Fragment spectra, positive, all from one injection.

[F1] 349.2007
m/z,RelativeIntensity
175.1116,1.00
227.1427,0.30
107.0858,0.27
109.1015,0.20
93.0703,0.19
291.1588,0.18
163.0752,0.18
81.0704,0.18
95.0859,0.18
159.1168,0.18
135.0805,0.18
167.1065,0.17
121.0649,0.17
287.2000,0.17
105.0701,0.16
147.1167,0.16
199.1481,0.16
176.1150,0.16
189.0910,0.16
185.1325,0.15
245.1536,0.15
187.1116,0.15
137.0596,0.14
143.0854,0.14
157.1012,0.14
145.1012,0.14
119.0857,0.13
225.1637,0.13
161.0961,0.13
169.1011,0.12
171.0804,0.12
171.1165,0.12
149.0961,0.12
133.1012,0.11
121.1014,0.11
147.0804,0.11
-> Ion C20H29O5+, likely [M+H]+ of C20H28O5; structure open. Observed at 6.7 min.
Annotated peaks: 81.0704: C6H9+; 93.0703: C7H9+; 95.0859: C7H11+; 105.0701: C8H9+; 107.0858: C8H11+; 109.1015: C8H13+; 119.0857: C9H11+; 121.0649: C8H9O+; 135.0805: C9H11O+; 137.0596: C8H9O2+; 143.0854: C11H11+; 147.0804: C10H11O+; 149.0961: C10H13O+; 157.1012: C12H13+; 161.0961: C11H13O+; 163.0752: C10H11O2+; 167.1065: C10H15O2+; 169.1011: C13H13+; 171.0804: C12H11O+; 171.1165: C13H15+; 175.1116: C12H15O+; 185.1325: C14H17+; 187.1116: C13H15O+; 189.0910: C12H13O2+; 199.1481: C15H19+; 225.1637: C17H21+; 227.1427: C16H19O+; 245.1536: C16H21O2+; 287.2000: C19H27O2+ (loss of CH2O3); 291.1588: C17H23O4+ (loss of C3H6O)

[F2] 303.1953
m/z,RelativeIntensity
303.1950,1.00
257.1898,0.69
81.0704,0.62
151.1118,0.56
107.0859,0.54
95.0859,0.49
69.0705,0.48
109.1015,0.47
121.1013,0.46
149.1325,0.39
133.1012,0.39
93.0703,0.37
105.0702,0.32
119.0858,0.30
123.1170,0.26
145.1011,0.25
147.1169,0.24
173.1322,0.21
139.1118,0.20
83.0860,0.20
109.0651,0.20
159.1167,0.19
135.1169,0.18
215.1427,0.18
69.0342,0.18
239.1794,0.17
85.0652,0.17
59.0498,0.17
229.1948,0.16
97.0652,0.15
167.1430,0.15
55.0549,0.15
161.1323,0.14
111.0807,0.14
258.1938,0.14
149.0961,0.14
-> Level 3: related to the [M+H-H2O]+ ion of a known compound, C=C1CCC2C(C)(C(=O)O)CCCC2(C)C1CCC(=CCO)CO, with -CH4 (-16.0313 Da). Ion formula C19H27O3+. The formula is firmer than the structure. Observed at 6.7 min.
Annotated peaks: 81.0704: C6H9+; 93.0703: C7H9+; 95.0859: C7H11+; 97.0652: C6H9O+; 105.0702: C8H9+; 107.0859: C8H11+; 109.1015: C8H13+; 119.0858: C9H11+; 149.0961: C10H13O+; 149.1325: C11H17+; 151.1118: C10H15O+; 161.1323: C12H17+; 229.1948: C17H25+ (loss of C2H2O3); 239.1794: C18H23+ (loss of CH2O2 + H2O); 257.1898: C18H25O+ (loss of CH2O2); 303.1950: precursor

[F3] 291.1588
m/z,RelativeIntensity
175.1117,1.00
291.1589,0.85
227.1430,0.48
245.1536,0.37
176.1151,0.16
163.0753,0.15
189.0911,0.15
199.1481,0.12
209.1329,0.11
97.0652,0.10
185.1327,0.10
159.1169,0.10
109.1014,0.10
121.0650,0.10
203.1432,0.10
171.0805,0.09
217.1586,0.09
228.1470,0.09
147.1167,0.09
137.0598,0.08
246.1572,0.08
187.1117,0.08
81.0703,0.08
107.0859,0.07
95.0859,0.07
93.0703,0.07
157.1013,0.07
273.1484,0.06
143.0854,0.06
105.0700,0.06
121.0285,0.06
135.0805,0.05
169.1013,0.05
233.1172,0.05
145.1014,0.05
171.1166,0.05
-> Composition C17H23O4+; not identified further. Observed at 6.7 min.
Annotated peaks: 81.0703: C6H9+; 93.0703: C7H9+; 95.0859: C7H11+; 97.0652: C6H9O+; 105.0700: C8H9+; 107.0859: C8H11+; 109.1014: C8H13+; 121.0285: C7H5O2+; 121.0650: C8H9O+; 135.0805: C9H11O+; 137.0598: C8H9O2+; 143.0854: C11H11+; 157.1013: C12H13+; 163.0753: C10H11O2+; 169.1013: C13H13+; 171.0805: C12H11O+; 171.1166: C13H15+; 175.1117: C12H15O+; 185.1327: C14H17+; 187.1117: C13H15O+; 189.0911: C12H13O2+; 199.1481: C15H19+ (loss of C2H4O4); 203.1432: C14H19O+ (loss of C3H4O3); 209.1329: C16H17+ (loss of CH6O4); 217.1586: C15H21O+ (loss of C2H2O3); 227.1430: C16H19O+ (loss of CH2O2 + H2O); 233.1172: C14H17O3+ (loss of C3H6O); 245.1536: C16H21O2+ (loss of CH2O2); 273.1484: C17H21O3+ (loss of H2O); 291.1589: precursor

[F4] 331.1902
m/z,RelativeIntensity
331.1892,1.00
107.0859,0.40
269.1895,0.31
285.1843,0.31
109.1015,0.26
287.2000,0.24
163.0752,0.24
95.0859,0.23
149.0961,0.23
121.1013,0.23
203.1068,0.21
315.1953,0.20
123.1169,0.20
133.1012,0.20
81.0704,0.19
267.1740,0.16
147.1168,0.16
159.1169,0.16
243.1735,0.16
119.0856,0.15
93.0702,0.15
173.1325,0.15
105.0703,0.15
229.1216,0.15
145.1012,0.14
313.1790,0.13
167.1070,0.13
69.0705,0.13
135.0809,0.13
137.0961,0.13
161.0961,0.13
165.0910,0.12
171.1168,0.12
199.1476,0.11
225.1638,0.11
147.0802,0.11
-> Composition C20H27O4+; not identified further. Observed at 6.7 min.
Annotated peaks: 69.0705: C5H9+; 81.0704: C6H9+; 93.0702: C7H9+; 95.0859: C7H11+; 105.0703: C8H9+; 107.0859: C8H11+; 109.1015: C8H13+; 119.0856: C9H11+; 135.0809: C9H11O+; 137.0961: C9H13O+; 147.0802: C10H11O+; 149.0961: C10H13O+; 161.0961: C11H13O+; 163.0752: C10H11O2+; 165.0910: C10H13O2+; 167.1070: C10H15O2+; 171.1168: C13H15+; 199.1476: C15H19+; 203.1068: C13H15O2+; 225.1638: C17H21+; 267.1740: C19H23O+ (loss of CH2O2 + H2O); 269.1895: C19H25O+ (loss of CH2O3); 287.2000: C19H27O2+ (loss of CO2); 331.1892: precursor

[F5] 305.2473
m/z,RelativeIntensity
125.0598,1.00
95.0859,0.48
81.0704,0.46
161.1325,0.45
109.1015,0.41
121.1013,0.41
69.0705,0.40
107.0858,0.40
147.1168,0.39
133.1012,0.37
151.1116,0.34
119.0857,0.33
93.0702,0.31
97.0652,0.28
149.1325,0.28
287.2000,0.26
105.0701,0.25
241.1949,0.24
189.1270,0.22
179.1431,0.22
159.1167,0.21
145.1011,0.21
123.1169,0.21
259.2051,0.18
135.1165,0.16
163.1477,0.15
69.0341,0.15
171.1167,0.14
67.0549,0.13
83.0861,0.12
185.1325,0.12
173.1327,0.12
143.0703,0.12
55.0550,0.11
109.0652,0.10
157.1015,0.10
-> Ion C20H33O2+, likely [M+H]+ of C20H32O2; structure open. Observed at 6.7 min.
Annotated peaks: 55.0550: C4H7+; 67.0549: C5H7+; 69.0341: C4H5O+; 69.0705: C5H9+; 81.0704: C6H9+; 83.0861: C6H11+; 93.0702: C7H9+; 95.0859: C7H11+; 97.0652: C6H9O+; 105.0701: C8H9+; 107.0858: C8H11+; 109.0652: C7H9O+; 109.1015: C8H13+; 119.0857: C9H11+; 125.0598: C7H9O2+; 149.1325: C11H17+; 151.1116: C10H15O+; 157.1015: C12H13+; 161.1325: C12H17+; 163.1477: C12H19+; 179.1431: C12H19O+; 189.1270: C13H17O+; 241.1949: C18H25+ (loss of C2H8O2); 259.2051: C18H27O+ (loss of C2H6O)

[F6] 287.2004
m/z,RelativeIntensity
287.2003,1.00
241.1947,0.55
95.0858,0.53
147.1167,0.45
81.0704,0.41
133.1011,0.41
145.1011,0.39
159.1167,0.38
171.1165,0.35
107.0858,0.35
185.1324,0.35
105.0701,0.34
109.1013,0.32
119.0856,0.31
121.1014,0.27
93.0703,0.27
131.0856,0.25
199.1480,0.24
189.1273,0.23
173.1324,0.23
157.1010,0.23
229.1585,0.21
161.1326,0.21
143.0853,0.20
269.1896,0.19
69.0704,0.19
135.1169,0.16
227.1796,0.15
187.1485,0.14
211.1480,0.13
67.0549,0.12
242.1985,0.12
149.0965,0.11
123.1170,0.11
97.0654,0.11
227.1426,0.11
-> Composition C19H27O2+; not identified further. Observed at 6.8 min.
Annotated peaks: 67.0549: C5H7+; 69.0704: C5H9+; 81.0704: C6H9+; 93.0703: C7H9+; 95.0858: C7H11+; 97.0654: C6H9O+; 105.0701: C8H9+; 107.0858: C8H11+; 109.1013: C8H13+; 119.0856: C9H11+; 143.0853: C11H11+; 149.0965: C10H13O+; 157.1010: C12H13+; 161.1326: C12H17+; 171.1165: C13H15+; 185.1324: C14H17+; 187.1485: C14H19+; 189.1273: C13H17O+ (loss of C6H10O); 199.1480: C15H19+ (loss of C4H8O2); 211.1480: C16H19+ (loss of C3H8O2); 227.1426: C16H19O+ (loss of C3H8O); 227.1796: C17H23+ (loss of C2H4O2); 229.1585: C16H21O+ (loss of C3H6O); 241.1947: C18H25+ (loss of CH2O2); 269.1896: C19H25O+ (loss of H2O); 287.2003: precursor

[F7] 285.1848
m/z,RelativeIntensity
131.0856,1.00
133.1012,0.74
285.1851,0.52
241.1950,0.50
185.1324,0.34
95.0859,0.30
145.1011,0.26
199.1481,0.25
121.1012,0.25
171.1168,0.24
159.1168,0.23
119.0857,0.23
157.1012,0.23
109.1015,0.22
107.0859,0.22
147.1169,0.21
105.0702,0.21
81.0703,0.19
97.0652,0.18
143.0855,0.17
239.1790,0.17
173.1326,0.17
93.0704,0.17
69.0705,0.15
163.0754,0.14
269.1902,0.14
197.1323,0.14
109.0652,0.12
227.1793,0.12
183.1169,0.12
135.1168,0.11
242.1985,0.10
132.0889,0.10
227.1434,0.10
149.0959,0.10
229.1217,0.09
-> Composition C19H25O2+; not identified further. Observed at 6.8 min.
Annotated peaks: 69.0705: C5H9+; 81.0703: C6H9+; 93.0704: C7H9+; 95.0859: C7H11+; 97.0652: C6H9O+; 105.0702: C8H9+; 107.0859: C8H11+; 109.0652: C7H9O+; 109.1015: C8H13+; 119.0857: C9H11+; 143.0855: C11H11+; 149.0959: C10H13O+; 157.1012: C12H13+; 163.0754: C10H11O2+; 171.1168: C13H15+; 183.1169: C14H15+; 185.1324: C14H17+; 197.1323: C15H17+ (loss of C4H8O2); 199.1481: C15H19+ (loss of C4H6O2); 227.1434: C16H19O+ (loss of C3H6O); 227.1793: C17H23+ (loss of C2H2O2); 229.1217: C15H17O2+ (loss of C4H8); 239.1790: C18H23+ (loss of CH2O2); 241.1950: C18H25+ (loss of CO2); 285.1851: precursor

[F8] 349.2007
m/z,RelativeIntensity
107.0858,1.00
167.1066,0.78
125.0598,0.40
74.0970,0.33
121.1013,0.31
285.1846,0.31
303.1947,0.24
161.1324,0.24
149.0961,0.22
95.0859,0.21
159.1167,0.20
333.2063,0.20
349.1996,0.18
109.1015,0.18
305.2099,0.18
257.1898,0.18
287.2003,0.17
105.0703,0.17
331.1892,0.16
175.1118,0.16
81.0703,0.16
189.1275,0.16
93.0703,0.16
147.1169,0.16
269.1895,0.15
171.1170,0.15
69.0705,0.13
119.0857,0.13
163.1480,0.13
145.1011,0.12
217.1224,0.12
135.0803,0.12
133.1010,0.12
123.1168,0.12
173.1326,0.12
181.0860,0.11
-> Composition C20H29O5+; not identified further. Observed at 6.8 min.
Annotated peaks: 69.0705: C5H9+; 81.0703: C6H9+; 93.0703: C7H9+; 95.0859: C7H11+; 105.0703: C8H9+; 107.0858: C8H11+; 109.1015: C8H13+; 119.0857: C9H11+; 125.0598: C7H9O2+; 135.0803: C9H11O+; 149.0961: C10H13O+; 161.1324: C12H17+; 163.1480: C12H19+; 167.1066: C10H15O2+; 171.1170: C13H15+; 175.1118: C12H15O+; 181.0860: C10H13O3+; 189.1275: C13H17O+; 217.1224: C14H17O2+; 257.1898: C18H25O+ (loss of C2H4O4); 269.1895: C19H25O+ (loss of CH4O4); 285.1846: C19H25O2+ (loss of CH2O2 + H2O); 287.2003: C19H27O2+ (loss of CH2O3); 349.1996: precursor

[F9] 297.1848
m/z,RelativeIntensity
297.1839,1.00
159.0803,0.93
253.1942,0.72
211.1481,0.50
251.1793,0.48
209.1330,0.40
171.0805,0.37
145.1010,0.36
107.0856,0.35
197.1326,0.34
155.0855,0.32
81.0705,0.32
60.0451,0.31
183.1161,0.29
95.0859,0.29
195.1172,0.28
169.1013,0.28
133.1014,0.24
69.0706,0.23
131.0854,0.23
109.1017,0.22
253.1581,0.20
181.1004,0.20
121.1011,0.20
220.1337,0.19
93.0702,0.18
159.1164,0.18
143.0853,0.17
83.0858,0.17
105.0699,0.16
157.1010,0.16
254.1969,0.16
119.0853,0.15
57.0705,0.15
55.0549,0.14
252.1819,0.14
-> Composition C20H25O2+; not identified further. Observed at 6.8 min.
Annotated peaks: 55.0549: C4H7+; 57.0705: C4H9+; 69.0706: C5H9+; 81.0705: C6H9+; 83.0858: C6H11+; 93.0702: C7H9+; 95.0859: C7H11+; 105.0699: C8H9+; 107.0856: C8H11+; 109.1017: C8H13+; 119.0853: C9H11+; 143.0853: C11H11+; 155.0855: C12H11+; 157.1010: C12H13+; 159.0803: C11H11O+; 169.1013: C13H13+; 171.0805: C12H11O+; 183.1161: C14H15+; 195.1172: C15H15+; 197.1326: C15H17+; 209.1330: C16H17+ (loss of C4H8O2); 211.1481: C16H19+ (loss of C4H6O2); 251.1793: C19H23+ (loss of CH2O2); 297.1839: precursor

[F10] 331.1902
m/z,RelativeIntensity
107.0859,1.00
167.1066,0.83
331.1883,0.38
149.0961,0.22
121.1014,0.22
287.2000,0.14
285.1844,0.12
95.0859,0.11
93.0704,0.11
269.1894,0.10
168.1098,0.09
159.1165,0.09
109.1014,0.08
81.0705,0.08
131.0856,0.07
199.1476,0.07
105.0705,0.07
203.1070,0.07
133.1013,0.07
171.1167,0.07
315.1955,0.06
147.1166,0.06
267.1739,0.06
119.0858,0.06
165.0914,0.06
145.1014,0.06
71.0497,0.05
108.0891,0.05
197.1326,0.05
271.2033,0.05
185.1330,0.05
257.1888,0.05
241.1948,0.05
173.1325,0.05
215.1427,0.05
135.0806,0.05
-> Composition C20H27O4+; not identified further. Observed at 6.8 min.
Annotated peaks: 71.0497: C4H7O+; 81.0705: C6H9+; 93.0704: C7H9+; 95.0859: C7H11+; 105.0705: C8H9+; 107.0859: C8H11+; 109.1014: C8H13+; 119.0858: C9H11+; 135.0806: C9H11O+; 149.0961: C10H13O+; 165.0914: C10H13O2+; 167.1066: C10H15O2+; 171.1167: C13H15+; 185.1330: C14H17+; 197.1326: C15H17+; 199.1476: C15H19+; 203.1070: C13H15O2+; 215.1427: C15H19O+; 241.1948: C18H25+ (loss of C2H2O4); 267.1739: C19H23O+ (loss of CH2O2 + H2O); 285.1844: C19H25O2+ (loss of CH2O2); 331.1883: precursor

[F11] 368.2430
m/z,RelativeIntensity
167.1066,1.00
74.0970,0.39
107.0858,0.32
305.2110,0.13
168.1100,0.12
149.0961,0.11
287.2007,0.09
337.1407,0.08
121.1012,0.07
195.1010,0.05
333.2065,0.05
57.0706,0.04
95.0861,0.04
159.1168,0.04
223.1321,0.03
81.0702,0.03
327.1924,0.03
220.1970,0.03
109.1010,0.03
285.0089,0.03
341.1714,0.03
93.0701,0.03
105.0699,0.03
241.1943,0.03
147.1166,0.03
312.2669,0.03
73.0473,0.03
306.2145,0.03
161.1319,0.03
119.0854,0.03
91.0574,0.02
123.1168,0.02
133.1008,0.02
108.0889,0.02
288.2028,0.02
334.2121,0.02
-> Composition C20H34NO5+; not identified further. Class: Prenol lipids. Observed at 6.8 min.
Annotated peaks: 57.0706: C4H9+; 95.0861: C7H11+; 107.0858: C8H11+; 149.0961: C10H13O+; 167.1066: C10H15O2+; 195.1010: C11H15O3+; 287.2007: C19H27O2+ (loss of CH7NO3); 305.2110: C19H29O3+ (loss of CH5NO2); 333.2065: C20H29O4+ (loss of H2O + NH3)

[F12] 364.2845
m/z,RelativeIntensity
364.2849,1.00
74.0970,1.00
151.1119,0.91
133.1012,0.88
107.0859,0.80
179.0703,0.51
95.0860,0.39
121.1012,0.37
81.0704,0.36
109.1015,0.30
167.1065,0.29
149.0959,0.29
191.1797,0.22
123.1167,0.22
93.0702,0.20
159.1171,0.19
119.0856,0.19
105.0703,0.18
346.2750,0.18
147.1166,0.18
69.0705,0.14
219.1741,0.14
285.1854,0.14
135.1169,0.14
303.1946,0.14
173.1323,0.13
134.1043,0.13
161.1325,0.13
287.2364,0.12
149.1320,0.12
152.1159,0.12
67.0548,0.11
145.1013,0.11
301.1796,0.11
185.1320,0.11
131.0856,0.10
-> Composition C22H38NO3+; not identified further. Observed at 6.8 min.
Annotated peaks: 67.0548: C5H7+; 69.0705: C5H9+; 74.0970: C4H12N+; 81.0704: C6H9+; 93.0702: C7H9+; 95.0860: C7H11+; 105.0703: C8H9+; 107.0859: C8H11+; 109.1015: C8H13+; 119.0856: C9H11+; 149.0959: C10H13O+; 149.1320: C11H17+; 151.1119: C10H15O+; 161.1325: C12H17+; 167.1065: C10H15O2+; 179.0703: C10H11O3+; 185.1320: C14H17+; 191.1797: C14H23+; 219.1741: C15H23O+; 346.2750: C22H36NO2+ (loss of H2O); 364.2849: precursor

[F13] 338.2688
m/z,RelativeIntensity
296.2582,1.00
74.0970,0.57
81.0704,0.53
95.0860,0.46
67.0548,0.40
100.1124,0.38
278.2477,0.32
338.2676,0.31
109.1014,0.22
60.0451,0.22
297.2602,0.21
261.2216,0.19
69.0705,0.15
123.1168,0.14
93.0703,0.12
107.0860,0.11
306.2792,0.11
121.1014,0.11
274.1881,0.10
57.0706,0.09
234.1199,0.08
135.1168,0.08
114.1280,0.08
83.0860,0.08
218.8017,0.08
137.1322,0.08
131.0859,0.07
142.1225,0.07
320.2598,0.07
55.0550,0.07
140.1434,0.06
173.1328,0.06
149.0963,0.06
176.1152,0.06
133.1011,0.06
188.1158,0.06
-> Composition C20H36NO3+; not identified further. Observed at 6.8 min.
Annotated peaks: 55.0550: C4H7+; 57.0706: C4H9+; 60.0451: C2H6NO+; 67.0548: C5H7+; 69.0705: C5H9+; 74.0970: C4H12N+; 81.0704: C6H9+; 83.0860: C6H11+; 93.0703: C7H9+; 95.0860: C7H11+; 100.1124: C6H14N+; 107.0860: C8H11+; 109.1014: C8H13+; 114.1280: C7H16N+; 137.1322: C10H17+; 140.1434: C9H18N+; 142.1225: C8H16NO+; 149.0963: C10H13O+; 261.2216: C18H29O+ (loss of C2H7NO2); 278.2477: C18H32NO+ (loss of C2H4O2); 296.2582: C18H34NO2+ (loss of C2H2O); 320.2598: C20H34NO2+ (loss of H2O); 338.2676: precursor

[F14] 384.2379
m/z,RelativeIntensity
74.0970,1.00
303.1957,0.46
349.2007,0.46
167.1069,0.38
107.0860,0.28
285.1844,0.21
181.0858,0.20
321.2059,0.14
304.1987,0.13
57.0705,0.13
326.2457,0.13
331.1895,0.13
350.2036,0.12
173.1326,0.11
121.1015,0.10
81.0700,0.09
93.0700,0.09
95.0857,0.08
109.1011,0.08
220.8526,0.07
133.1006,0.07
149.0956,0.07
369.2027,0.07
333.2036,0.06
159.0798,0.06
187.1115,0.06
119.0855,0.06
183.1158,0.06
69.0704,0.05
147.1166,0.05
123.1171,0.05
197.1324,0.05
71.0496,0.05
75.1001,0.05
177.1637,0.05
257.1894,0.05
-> Composition C20H34NO6+; not identified further. Observed at 6.9 min.
Annotated peaks: 57.0705: C4H9+; 69.0704: C5H9+; 71.0496: C4H7O+; 81.0700: C6H9+; 93.0700: C7H9+; 95.0857: C7H11+; 107.0860: C8H11+; 109.1011: C8H13+; 119.0855: C9H11+; 149.0956: C10H13O+; 159.0798: C11H11O+; 167.1069: C10H15O2+; 177.1637: C13H21+; 181.0858: C10H13O3+; 187.1115: C13H15O+; 197.1324: C15H17+; 285.1844: C19H25O2+ (loss of CH9NO4); 303.1957: C19H27O3+ (loss of CH7NO3); 321.2059: C19H29O4+ (loss of CH5NO2); 349.2007: C20H29O5+ (loss of H2O + NH3)

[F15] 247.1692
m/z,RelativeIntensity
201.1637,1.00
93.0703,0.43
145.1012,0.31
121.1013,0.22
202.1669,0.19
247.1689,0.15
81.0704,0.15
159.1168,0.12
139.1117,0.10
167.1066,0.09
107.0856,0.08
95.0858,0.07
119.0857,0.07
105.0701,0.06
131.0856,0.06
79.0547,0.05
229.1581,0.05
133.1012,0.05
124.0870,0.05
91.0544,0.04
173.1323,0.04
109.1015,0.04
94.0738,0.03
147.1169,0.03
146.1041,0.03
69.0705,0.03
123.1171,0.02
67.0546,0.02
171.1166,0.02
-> Composition C16H23O2+; not identified further. Observed at 6.9 min.
Annotated peaks: 79.0547: C6H7+; 81.0704: C6H9+; 91.0544: C7H7+; 93.0703: C7H9+; 95.0858: C7H11+; 105.0701: C8H9+; 107.0856: C8H11+; 109.1015: C8H13+; 119.0857: C9H11+; 139.1117: C9H15O+; 167.1066: C10H15O2+ (loss of C6H8); 201.1637: C15H21+ (loss of CH2O2); 229.1581: C16H21O+ (loss of H2O); 247.1689: precursor

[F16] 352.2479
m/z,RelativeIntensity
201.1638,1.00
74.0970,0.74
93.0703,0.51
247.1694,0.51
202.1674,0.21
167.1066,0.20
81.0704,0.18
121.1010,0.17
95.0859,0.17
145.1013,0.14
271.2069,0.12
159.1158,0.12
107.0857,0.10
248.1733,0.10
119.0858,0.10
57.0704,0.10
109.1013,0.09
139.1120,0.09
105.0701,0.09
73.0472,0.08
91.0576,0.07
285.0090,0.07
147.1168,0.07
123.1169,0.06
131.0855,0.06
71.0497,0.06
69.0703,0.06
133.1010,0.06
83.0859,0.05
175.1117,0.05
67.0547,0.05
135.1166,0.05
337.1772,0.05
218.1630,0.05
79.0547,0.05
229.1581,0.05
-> Composition C20H34NO4+; not identified further. Observed at 6.9 min.
Annotated peaks: 57.0704: C4H9+; 67.0547: C5H7+; 69.0703: C5H9+; 71.0497: C4H7O+; 79.0547: C6H7+; 81.0704: C6H9+; 83.0859: C6H11+; 93.0703: C7H9+; 95.0859: C7H11+; 105.0701: C8H9+; 107.0857: C8H11+; 109.1013: C8H13+; 119.0858: C9H11+; 139.1120: C9H15O+; 167.1066: C10H15O2+; 175.1117: C12H15O+; 201.1638: C15H21+; 247.1694: C16H23O2+; 271.2069: C19H27O+ (loss of CH7NO3)

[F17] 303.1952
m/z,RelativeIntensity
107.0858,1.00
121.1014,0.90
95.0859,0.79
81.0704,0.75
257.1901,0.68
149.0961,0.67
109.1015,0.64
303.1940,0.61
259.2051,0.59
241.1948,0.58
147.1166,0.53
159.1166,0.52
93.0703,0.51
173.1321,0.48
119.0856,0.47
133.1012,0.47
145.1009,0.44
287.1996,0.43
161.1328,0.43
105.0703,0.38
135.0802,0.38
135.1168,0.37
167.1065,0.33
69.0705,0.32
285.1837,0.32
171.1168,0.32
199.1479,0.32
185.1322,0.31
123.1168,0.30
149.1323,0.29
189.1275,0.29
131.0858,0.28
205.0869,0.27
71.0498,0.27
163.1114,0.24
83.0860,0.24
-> Not annotated. Observed at 6.9 min.

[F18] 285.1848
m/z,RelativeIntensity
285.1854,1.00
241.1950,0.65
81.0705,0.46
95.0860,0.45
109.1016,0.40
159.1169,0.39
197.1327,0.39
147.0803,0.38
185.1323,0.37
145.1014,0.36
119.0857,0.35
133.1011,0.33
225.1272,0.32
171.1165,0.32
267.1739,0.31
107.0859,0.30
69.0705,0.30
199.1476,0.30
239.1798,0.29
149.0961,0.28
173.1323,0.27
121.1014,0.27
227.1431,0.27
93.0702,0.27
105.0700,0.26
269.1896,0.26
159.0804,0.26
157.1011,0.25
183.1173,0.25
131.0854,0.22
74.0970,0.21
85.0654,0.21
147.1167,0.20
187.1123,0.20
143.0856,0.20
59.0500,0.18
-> Composition C19H25O2+; not identified further. Observed at 6.9 min.
Annotated peaks: 59.0500: C3H7O+; 69.0705: C5H9+; 81.0705: C6H9+; 85.0654: C5H9O+; 93.0702: C7H9+; 95.0860: C7H11+; 105.0700: C8H9+; 107.0859: C8H11+; 109.1016: C8H13+; 119.0857: C9H11+; 143.0856: C11H11+; 147.0803: C10H11O+; 149.0961: C10H13O+; 157.1011: C12H13+; 159.0804: C11H11O+; 171.1165: C13H15+; 183.1173: C14H15+; 185.1323: C14H17+; 187.1123: C13H15O+ (loss of C6H10O); 197.1327: C15H17+ (loss of C4H8O2); 199.1476: C15H19+ (loss of C4H6O2); 225.1272: C16H17O+ (loss of C3H8O); 227.1431: C16H19O+ (loss of C3H6O); 239.1798: C18H23+ (loss of CH2O2); 241.1950: C18H25+ (loss of CO2); 267.1739: C19H23O+ (loss of H2O); 285.1854: precursor

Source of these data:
Source given for the study: environmental samples
Instrument: Q Exactive HF
Preparation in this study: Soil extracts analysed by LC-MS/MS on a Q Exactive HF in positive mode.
Run details: material: forest soil; setting: forest; method: positive mode LC-MS/MS, Q Exactive HF
Title: Tuebingen Forest Soil Meta-Metabolome
Tags: Soil, Meta-Metabolome
Repository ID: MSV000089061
